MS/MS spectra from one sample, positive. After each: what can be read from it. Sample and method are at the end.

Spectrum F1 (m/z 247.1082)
abundant (> 33 %): 130.065 [C9H8N+] / 131.048 [C9H7O+]
less abundant (8–33 %): 132.050 / 172.076 [C11H10NO+ (loss of C2H5NO2)] / 236.055 / 247.106 [C13H15N2O3+ precursor]
low abundance (≤ 8 %): 101.989 / 128.048 / 131.113 / 154.019 / 173.053 / 188.093 / 188.129 / 222.046 / 234.040 / 237.063 / 243.013 / 243.041
Interpretation: Ion C13H15N2O3+, likely [M+H]+ of C13H14N2O3; structure open. tR 247 s.

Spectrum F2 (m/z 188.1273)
abundant (> 33 %): 76.039 [C2H6NO2+] / 95.085 [C7H11+ (loss of C2H7NO3)] / 113.096 [C7H13O+ (loss of C2H5NO2)] / 188.130 [C9H18NO3+ precursor]
less abundant (8–33 %): 169.061 / 170.116 / 181.950
low abundance (≤ 8 %): 90.054 [C3H8NO2+ (loss of C6H10O)] / 96.086 / 114.103 / 114.970 / 128.070 [C6H10NO2+ (loss of C3H8O)] / 143.107 [C8H15O2+ (loss of CH3NO)] / 156.053 / 157.060 / 163.112 / 174.042 / 181.976
Interpretation: Ion C9H18NO3+, likely [M+H]+ of C9H17NO3; structure open. Class: Carboxylic acids and derivatives. tR 259 s.
Ranked candidates for C9H17NO3 [M+H]+: N-Heptanoylglycine, CCCCCCC(=O)NCC(=O)O, p=0.08 | 4-methylhexanoylglycine, CCC(C)CCC(=O)NCC(=O)O, p=0.03 | other, p=0.89

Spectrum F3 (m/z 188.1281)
abundant (> 33 %): 76.039 [C2H6NO2+] / 95.085 [C7H11+ (loss of C2H7NO3)] / 113.097 [C7H13O+ (loss of C2H5NO2)] / 188.129 [C9H18NO3+ precursor]
less abundant (8–33 %): 181.951
low abundance (≤ 8 %): 85.101 [C6H13+] / 107.084 / 114.099 / 116.004 / 141.981 / 142.122 / 146.104 / 162.058 / 163.943 / 164.044 / 169.083 / 170.117 [C9H16NO2+ (loss of H2O)] / 171.107
Interpretation: Ion C9H18NO3+, likely [M+H]+ of C9H17NO3; structure open. Class: Carboxylic acids and derivatives. tR 261 s.
Ranked candidates for C9H17NO3 [M+H]+: N-Heptanoylglycine, CCCCCCC(=O)NCC(=O)O, p=0.08 | 4-methylhexanoylglycine, CCC(C)CCC(=O)NCC(=O)O, p=0.03 | other, p=0.89

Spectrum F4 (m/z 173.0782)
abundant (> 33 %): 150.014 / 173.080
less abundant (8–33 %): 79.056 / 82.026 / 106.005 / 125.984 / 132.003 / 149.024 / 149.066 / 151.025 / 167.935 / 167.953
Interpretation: No confident match or formula. tR 280 s.

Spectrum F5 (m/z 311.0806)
abundant (> 33 %): 311.081 [C12H15N4O4S+ precursor]
less abundant (8–33 %): 156.011 [C6H6NO2S+] / 156.077 [C6H10N3O2+]
low abundance (≤ 8 %): 80.084 / 92.049 [C6H6N+] / 108.045 [C6H6NO+] / 154.061 [C6H8N3O2+] / 155.069 / 157.015 / 157.078 / 173.064 [C8H13O2S+] / 218.029 [C11H8NO2S+ (loss of CH7N3O2)] / 236.038 [C11H10NO3S+ (loss of CH5N3O)] / 237.049 / 245.099 / 281.066 / 288.177 / 309.168
Interpretation: Level 3: C12H14N4O4S | [M+H]+ | Sulfadimethoxine or isomer | c1(S(=O)(=O)Nc2cc(OC)nc(OC)n2)ccc(N)cc1 Alternative with the same formula: Sulfadoxine (COc1ncnc(NS(=O)(=O)c2ccc(N)cc2)c1OC). Belongs to Benzenoids > Benzene and substituted derivatives. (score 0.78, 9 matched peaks). tR 283 s.

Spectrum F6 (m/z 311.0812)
abundant (> 33 %): 311.081 [C12H15N4O4S+ precursor]
less abundant (8–33 %): 156.011 [C6H6NO2S+] / 156.077 [C6H10N3O2+]
low abundance (≤ 8 %): 92.049 [C6H6N+] / 108.045 [C6H6NO+] / 110.060 / 127.051 / 141.054 / 154.062 [C6H8N3O2+] / 155.068 / 157.015 / 157.077 [C10H9N2+] / 158.005 / 173.058 / 218.023 [C6H8N3O4S+ (loss of C6H7N)] / 230.083 / 236.032 / 245.103 [C12H13N4O2+ (loss of H2O2S)]
Interpretation: [M+H]+ of C12H14N4O4S: Sulfadimethoxine, COc1cc(NS(=O)(=O)c2ccc(N)cc2)nc(OC)n1, or an isomer much like it. Class: Benzene and substituted derivatives. tR 284 s.
Ranked candidates for C12H14N4O4S [M+H]+: Sulfadimethoxine, COc1cc(NS(=O)(=O)c2ccc(N)cc2)nc(OC)n1, p=0.40 | sulphamoprine, COc1cc(OC)nc(NS(=O)(=O)c2ccc(N)cc2)n1, p=0.09 | Sulfadoxine, COc1ncnc(NS(=O)(=O)c2ccc(N)cc2)c1OC, p=0.05 | other, p=0.46

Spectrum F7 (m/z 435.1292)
abundant (> 33 %): 149.059 [C9H9O2+] / 259.096 [C15H15O4+]
less abundant (8–33 %): 121.065 [C8H9O+] / 165.054 [C9H9O3+] / 260.099 / 435.128 [C21H23O10+ precursor]
low abundance (≤ 8 %): 137.060 [C8H9O2+] / 241.085
Interpretation: Ion C21H23O10+, likely [M+H]+ of C21H22O10; structure open. Class: Stilbenes. tR 288 s.
Ranked candidates for C21H22O10 [M+H]+: CC(C(=O)c1ccc(OC2OC(C(=O)O)C(O)C(O)C2O)cc1O)c1ccc(O)cc1, p=0.22 | O=C(CCc1ccccc1O)c1cc(OC2OC(C(=O)O)C(O)C(O)C2O)ccc1O, p=0.06 | O=C(CCc1ccccc1O)c1cc(O)ccc1OC1OC(C(=O)O)C(O)C(O)C1O, p=0.04 | other, p=0.68

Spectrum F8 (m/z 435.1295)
abundant (> 33 %): 149.060 [C9H9O2+] / 259.097 [C15H15O4+]
less abundant (8–33 %): 121.064 [C8H9O+] / 165.055 [C9H9O3+] / 260.100 / 435.130 [C21H23O10+ precursor]
low abundance (≤ 8 %): 137.059 [C8H9O2+]
Interpretation: Ion C21H23O10+, likely [M+H]+ of C21H22O10; structure open. Class: Stilbenes. tR 289 s.
Ranked candidates for C21H22O10 [M+H]+: CC(C(=O)c1ccc(OC2OC(C(=O)O)C(O)C(O)C2O)cc1O)c1ccc(O)cc1, p=0.22 | O=C(CCc1ccccc1O)c1cc(OC2OC(C(=O)O)C(O)C(O)C2O)ccc1O, p=0.06 | O=C(CCc1ccccc1O)c1cc(O)ccc1OC1OC(C(=O)O)C(O)C(O)C1O, p=0.04 | other, p=0.68

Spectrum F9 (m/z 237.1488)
abundant (> 33 %): 135.080 [C9H11O+] / 181.086 [C10H13O3+ (loss of C4H8)] / 237.149 [C14H21O3+ precursor]
less abundant (8–33 %): 182.089
low abundance (≤ 8 %): 136.082
Interpretation: Composition C14H21O3+; not identified further. tR 316 s.

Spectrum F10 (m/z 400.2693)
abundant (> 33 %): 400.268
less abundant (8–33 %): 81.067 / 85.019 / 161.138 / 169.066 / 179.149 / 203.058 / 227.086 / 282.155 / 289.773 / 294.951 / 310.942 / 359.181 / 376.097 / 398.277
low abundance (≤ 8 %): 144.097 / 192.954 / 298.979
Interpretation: Not annotated. tR 321 s.

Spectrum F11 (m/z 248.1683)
abundant (> 33 %): 153.128 [C10H17O+ (loss of C2H9NOS)] / 231.141 [C12H23O2S+ (loss of NH3)]
less abundant (8–33 %): 135.117 [C10H15+] / 232.145 / 248.169 [C12H26NO2S+ precursor]
low abundance (≤ 8 %): 83.084 / 97.065 [C6H9O+] / 109.103 / 111.115 / 143.090 / 154.134 / 171.138 [C10H19O2+ (loss of C2H7NS)] / 232.121 / 233.142
Interpretation: Ion formula probably C12H26NO2S+. tR 324 s.

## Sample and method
Species: Mus musculus
Mass spectrometer: Bruker impact HD (Q-TOF)
Preparation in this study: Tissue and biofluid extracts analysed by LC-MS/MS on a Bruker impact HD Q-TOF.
Sample metadata: material: urine; treatment: saline (vehicle control); time: embryonic day 17.5
Data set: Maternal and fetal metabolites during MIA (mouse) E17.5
